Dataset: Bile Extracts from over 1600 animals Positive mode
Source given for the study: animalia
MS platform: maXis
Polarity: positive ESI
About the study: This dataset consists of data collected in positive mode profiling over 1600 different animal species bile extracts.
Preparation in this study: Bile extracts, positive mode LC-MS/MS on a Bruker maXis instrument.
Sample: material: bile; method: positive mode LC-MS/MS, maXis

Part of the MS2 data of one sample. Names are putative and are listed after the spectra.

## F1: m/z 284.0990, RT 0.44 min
107.048 50 C7H7O+ loss of C3H7N5O4
108.084 42
110.032 45
110.072 57
112.034 55
112.055 59
124.090 44
135.028 112 C4H7O5+ loss of C6H7N5
136.017 48
136.061 508
137.047 92 C5H5N4O+ loss of C5H9NO4
138.029 44 C5H4N3O2+ loss of C5H10N2O3
140.071 42 C7H10NO2+ loss of C3H4N4O3
150.075 324
151.052 48
151.084 77
152.057 999 C5H6N5O+ loss of C5H8O4
153.039 224 C5H5N4O2+ loss of C5H9NO3
153.065 141 C7H9N2O2+ loss of C3H5N3O3
155.047 42
179.113 54
181.084 41
183.116 44
189.062 45 C5H9N4O4+ loss of C5H5NO
194.076 44
196.144 41
237.122 62
241.207 47
267.183 43
## F2: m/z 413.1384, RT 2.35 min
136.063 999
137.066 95
162.041 562 C6H4N5O+
163.044 69
281.101 226
## F3: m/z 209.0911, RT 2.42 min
103.055 320 C8H7+ loss of C2H6N2O3
111.074 50
120.080 999 C8H10N+ loss of C2H3NO3
121.083 129
## F4: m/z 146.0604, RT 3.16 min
117.057 747
118.065 999 C8H8N+ loss of CO
130.075 74
143.070 46
## F5: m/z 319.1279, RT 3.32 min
162.053 45
198.082 77
212.094 113
213.102 247 C13H13N2O+ loss of C3H6O4
225.065 68 C13H9N2O2+ loss of C3H10O3
226.074 426
227.081 84 C13H11N2O2+ loss of C3H8O3
227.118 101 C14H15N2O+ loss of C2H4O4
228.105 62
229.097 146 C13H13N2O2+ loss of C3H6O3
240.090 203
241.097 999 C14H13N2O2+ loss of C2H6O3
242.099 150
255.113 208 C15H15N2O2+ loss of CH2O2 + H2O
256.097 391 C15H14NO3+ loss of CH5NO2
257.099 50
283.106 219 C16H15N2O3+ loss of 2 H2O
284.105 40
## F6: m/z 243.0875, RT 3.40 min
103.055 44 C8H7+ loss of C4H4N4O2
115.056 61
142.064 85
145.078 156
157.063 51
170.066 416
171.065 49
172.087 999 C10H10N3+ loss of C2HNO2
173.089 150
190.097 73
197.081 47 C11H9N4+ loss of CH2O2
198.065 371 C11H8N3O+ loss of CH3NO
199.072 72
200.079 118
216.077 978 C11H10N3O2+ loss of HCN
217.079 132
243.088 612 C12H11N4O2+ precursor
## F7: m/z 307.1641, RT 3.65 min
97.058 104
105.066 103 C3H9N2O2+
108.045 339 C6H6NO+ loss of C10H17NO3
122.061 982 C7H8NO+ loss of C9H15NO3
123.063 137
124.079 127
136.075 342 C8H10NO+ loss of C8H13NO3
138.064 103
138.091 851 C8H12NO+ loss of C8H11NO3
140.106 208 C8H14NO+ loss of C8H9NO3
144.076 98
150.055 924 C8H8NO2+ loss of C8H15NO2
152.075 151
164.070 586 C9H10NO2+ loss of C7H13NO2
166.083 108
173.088 149
174.094 547
175.095 106
187.100 169
188.106 216 C12H14NO+ loss of C4H9NO3
202.087 121 C12H12NO2+ loss of C4H11NO2
202.122 613 C13H16NO+ loss of C3H7NO3
215.081 102
216.081 132
216.107 154
216.140 394
217.110 103
230.118 999 C14H16NO2+ loss of C2H7NO2
231.120 212
243.091 118
244.132 802 C15H18NO2+ loss of CH5NO2
245.143 147
246.125 112
247.137 116
272.127 520 C16H18NO3+ loss of H2O + NH3
289.151 331
## F8: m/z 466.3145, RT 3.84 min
131.086 134 C10H11+
133.101 146 C10H13+
145.102 240 C11H13+
147.117 256 C11H15+
157.102 225 C12H13+
158.081 359 C7H12NO3+ (piece *C(C)CCC(=O)NCC(=O)O)
159.117 395 C12H15+
161.133 255 C12H17+
171.118 165
173.133 181 C13H17+
175.112 132
183.116 156 C14H15+
185.132 251 C14H17+
187.150 141
189.126 137
197.134 231
199.148 517 C15H19+
201.164 151 C15H21+
209.132 550 C16H17+
211.148 443 C16H19+
213.164 526 C16H21+
223.148 178 C17H19+
225.162 225 C17H21+
227.143 689 C16H19O+
227.178 233 C17H23+
229.159 189 C16H21O+
239.179 162 C18H23+
241.195 150 C18H25+
293.226 131
295.204 171
319.240 613 C24H31+ loss of C2H13NO6
320.243 213
337.251 999 C24H33O+ loss of C2H11NO5
338.255 271
412.283 848 C26H38NO3+ loss of 3 H2O
413.286 228
## F9: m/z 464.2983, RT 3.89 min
107.087 139
131.086 159 C10H11+
135.115 138
145.100 402 C11H13+
147.118 318 C11H15+
157.102 210 C12H13+
159.118 329
161.131 253
173.134 174 C13H17+
185.134 244
197.134 359
199.146 332
201.162 174
209.133 153 C16H17+
211.149 318 C16H19+
213.164 487 C16H21+
215.138 182
217.157 140 C15H21O+
223.147 141 C17H19+
225.162 157 C17H21+
227.143 302 C16H19O+
243.136 524 C16H19O2+
245.150 151
271.204 197 C19H27O+ loss of C7H15NO5
289.215 210 C19H29O2+ loss of C7H13NO4
307.240 866 C23H31+ loss of C3H11NO6
308.243 238
317.223 170 C24H29+ loss of C2H13NO6
325.248 330
335.236 674 C24H31O+ loss of C2H11NO5
336.236 168 C16H34NO6+ loss of C10H8
337.249 266
353.246 999 C24H33O2+ loss of C2H9NO4
354.253 255
371.256 276 C24H35O3+ loss of C2H7NO3
410.270 163 C26H36NO3+ loss of 3 H2O
## F10: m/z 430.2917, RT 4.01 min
107.085 138 C8H11+
109.100 143 C8H13+
133.100 152 C10H13+
145.101 209 C11H13+
147.117 240 C11H15+
157.103 280
158.081 342 C7H12NO3+
159.117 250 C12H15+
161.131 192 C12H17+
171.119 217
173.131 155 C13H17+
183.116 150 C14H15+
185.134 257
187.147 152 C14H19+
197.131 157 C15H17+
199.148 463 C15H19+
201.163 150 C15H21+
209.134 410
211.149 350 C16H19+
213.163 513 C16H21+
223.148 209 C17H19+
225.163 266 C17H21+
227.144 527 C16H19O+
227.177 238
229.160 253 C16H21O+
237.165 162 C18H21+ loss of C8H19NO4
239.182 156
241.155 178
241.195 211 C18H25+ loss of C8H15NO4
243.172 146
295.243 168 C22H31+ loss of C4H9NO4
319.241 676 C24H31+ loss of C2H9NO4
337.250 999 C24H33O+ loss of C2H7NO3
338.255 221
412.282 783 C26H38NO3+ loss of H2O
413.282 179
## F11: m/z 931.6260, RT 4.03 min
319.240 53
337.252 191 C24H33O+
338.254 50
412.284 999 C26H38NO3+
413.286 296
430.294 507 C26H40NO4+
431.296 141
448.305 92 C26H42NO5+
466.314 104 C26H44NO6+
## F12: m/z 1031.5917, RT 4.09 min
126.020 101
337.251 81
355.263 75 C24H35O2+
412.283 137 C26H38NO3+
413.290 41
430.292 82 C26H40NO4+
462.265 285
463.270 92
480.277 999
481.279 269
482.283 88
498.286 242
499.294 85
516.298 97
## F13: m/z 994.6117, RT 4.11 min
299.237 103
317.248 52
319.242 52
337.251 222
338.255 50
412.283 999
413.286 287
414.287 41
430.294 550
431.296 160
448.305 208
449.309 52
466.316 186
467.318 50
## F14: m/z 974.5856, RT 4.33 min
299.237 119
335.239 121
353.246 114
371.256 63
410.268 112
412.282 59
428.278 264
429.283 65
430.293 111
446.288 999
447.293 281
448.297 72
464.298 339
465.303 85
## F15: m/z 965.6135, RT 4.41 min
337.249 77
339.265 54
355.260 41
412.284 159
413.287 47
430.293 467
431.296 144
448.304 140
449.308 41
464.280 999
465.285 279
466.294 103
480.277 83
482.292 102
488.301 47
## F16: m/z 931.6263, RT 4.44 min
319.241 57 C24H31+
335.242 59 C17H35O6+
337.251 161 C24H33O+
338.257 48
339.265 58
355.259 115 C19H35N2O4+
400.284 84 C25H38NO3+
410.266 42 C26H36NO3+
412.282 468 C26H38NO3+
413.286 117
414.302 143 C26H40NO3+
428.280 67 C26H38NO4+
430.294 999 C26H40NO4+
431.294 266 C30H39O2+
432.296 45
444.308 270 C27H42NO4+
445.309 93
446.292 80
448.307 238 C26H42NO5+
449.306 76 C30H41O3+
450.268 112 C21H40NO9+
462.325 119
463.325 50 C24H47O8+
466.317 135 C26H44NO6+
467.323 47
468.278 45
## F17: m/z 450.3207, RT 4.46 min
107.085 239 C8H11+
109.103 196
119.086 195 C9H11+
121.101 211 C9H13+
133.102 377 C10H13+
135.119 370
145.102 428 C11H13+
147.115 519
149.132 381 C11H17+
158.083 275
159.116 510 C12H15+
161.132 626 C12H17+
163.112 231 C11H15O+
171.118 221
173.134 239 C13H17+
175.149 442
177.127 299 C12H17O+
185.133 307 C14H17+
189.165 248
199.150 439
201.165 446 C15H21+
211.147 247 C16H19+
213.164 668 C16H21+
215.177 416 C16H23+
225.163 196 C17H21+
227.177 245
229.160 256 C16H21O+
239.180 223 C18H23+
254.200 210
255.215 233
319.240 213
321.257 503 C24H33+ loss of C2H11NO5
337.253 384
339.268 999 C24H35O+ loss of C2H9NO4
340.268 268
414.297 320 C26H40NO3+ loss of 2 H2O
## F18: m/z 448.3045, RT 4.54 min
133.102 137 C10H13+
145.101 158 C11H13+
147.117 124 C11H15+
157.103 156
158.082 327 C7H12NO3+
159.117 273 C12H15+
161.133 145 C12H17+
171.117 176 C13H15+
183.118 194
185.133 225 C14H17+
198.114 112
199.148 422 C15H19+
201.162 117
209.133 512 C16H17+
210.135 111
211.147 272 C16H19+
213.164 527 C16H21+
223.148 147 C17H19+
225.163 222 C17H21+
227.142 575 C16H19O+
227.179 287 C17H23+
228.146 122
229.158 150 C16H21O+
239.177 120
241.158 140 C17H21O+
241.193 146 C18H25+
243.175 140 C17H23O+
293.228 126
295.239 150
319.240 582 C24H31+ loss of C2H11NO5
320.244 160
337.251 999 C24H33O+ loss of C2H9NO4
338.253 254
339.264 135
412.284 840 C26H38NO3+ loss of 2 H2O
413.286 241

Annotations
F1 (284.0990): Likely formula C10H13N5O5 ([M+H]+, ion C10H14N5O5+).
Structure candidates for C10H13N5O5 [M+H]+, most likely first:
Guanosine, Nc1nc2c(ncn2C2OC(CO)C(O)C2O)c(=O)[nH]1 20%
O=c1[nH]c(NC2OCC(O)C(O)C2O)nc2nc[nH]c12 6%
Crotonoside, Nc1nc(O)nc2c1ncn2C1OC(CO)C(O)C1O 3%
not listed 71%
F2 (413.1384): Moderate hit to N6-Threonylcarbamoyladenosine, CC(O)C(NC(=O)Nc1ncnc2c1ncn2C1OC(CO)C(O)C1O)C(=O)O; C15H20N6O8 as [M+H]+. The formula is firmer than the structure.
F3 (209.0911): Likely formula C10H12N2O3 ([M+H]+, ion C10H13N2O3+). Class: Carboxylic acids and derivatives.
Structure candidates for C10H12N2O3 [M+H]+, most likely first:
N-carbamoylphenylalanine, NC(=O)NC(Cc1ccccc1)C(=O)O 46%
not listed 54%
F4 (146.0604): Ion formula C9H8NO+; adduct and structure open. Estimated probability 0.92.
F5 (319.1279): Likely formula C16H18N2O5 ([M+H]+, ion C16H19N2O5+). Estimated probability 0.94.
Structure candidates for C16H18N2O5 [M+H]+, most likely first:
C=CC1=C(C)C(O)(C=C2NC(=O)C(CCC(=O)O)=C2C)NC1=O 10%
C=CC1=C(C)C(=O)NC1(O)C=C1NC(=O)C(CCC(=O)O)=C1C 8%
C=CC1=C(C)C(=O)NC1=CC1(O)NC(=O)C(CCC(=O)O)=C1C 5%
not listed 77%
F6 (243.0875): Neutral formula C12H10N4O2 ([M+H]+); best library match lumichrome, SMILES Cc1cc2nc3[nH]c(=O)[nH]c(=O)c3nc2cc1C.
F7 (307.1641): Ion formula C16H23N2O4+; adduct and structure open.
F8 (466.3145): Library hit: glycocholic acid; C26H43NO6; [M+H]+; CC(CCC(=O)NCC(=O)O)C1CCC2C3C(O)CC4CC(O)CCC4(C)C3CC(O)C12C. Class: Lipids and lipid-like molecules > Steroids and steroid derivatives.
F9 (464.2983): Likely formula C26H41NO6 ([M+H]+, ion C26H42NO6+). Class: Steroids and steroid derivatives.
Structure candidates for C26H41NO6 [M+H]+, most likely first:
CC(CCC(=O)NCC(=O)O)C1CCC2C3C(O)CC4CC(O)CCC4(C)C3CC(=O)C12C (in silico) 17%
not listed 83%
F10 (430.2917): Ion formula C26H40NO4+; adduct and structure open. Class: Steroids and steroid derivatives. Estimated probability 1.00. Co-elutes with F11, which gives this ion as a fragment: possibly formed in the source.
F11 (931.6260): Ion formula C52H87N2O12+; adduct and structure open. Class: Steroids and steroid derivatives. Estimated probability 1.00.
Structure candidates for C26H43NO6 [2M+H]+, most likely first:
glycocholic acid, CC(CCC(=O)NCC(=O)O)C1CCC2C3C(O)CC4CC(O)CCC4(C)C3CC(O)C12C 30%
not listed 70%
F12 (1031.5917): Ion formula C52H91N2O14S2+; adduct and structure open. Class: Steroids and steroid derivatives.
Structure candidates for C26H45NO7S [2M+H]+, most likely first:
taurohyocholic acid, CC(CCC(=O)NCCS(=O)(=O)O)C1CCC2C3C(O)C(O)C4CC(O)CCC4(C)C3CCC12C 30%
not listed 70%
F13 (994.6117): No confident match or formula.
F14 (974.5856): Not annotated.
F15 (965.6135): Unknown.
F16 (931.6263): Ion formula C52H87N2O12+; adduct and structure open. Estimated probability 1.00.
Structure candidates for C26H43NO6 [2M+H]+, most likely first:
glycocholic acid, CC(CCC(=O)NCC(=O)O)C1CCC2C3C(O)CC4CC(O)CCC4(C)C3CC(O)C12C 30%
not listed 70%
F17 (450.3207): Tentative: Glycoursodeoxycholic acid (C26H43NO5, [M+H]+), CC(CCC(=O)NCC(=O)O)C1CCC2C3C(O)CC4CC(O)CCC4(C)C3CCC12C, or a close isomer. Ambiguous: glycodeoxycholic acid (CC(CCC(=O)NCC(=O)O)C1CCC2C3CCC4CC(O)CCC4(C)C3CC(O)C12C) fits too.
F18 (448.3045): Ion formula C26H42NO5+; adduct and structure open. Estimated probability 1.00.
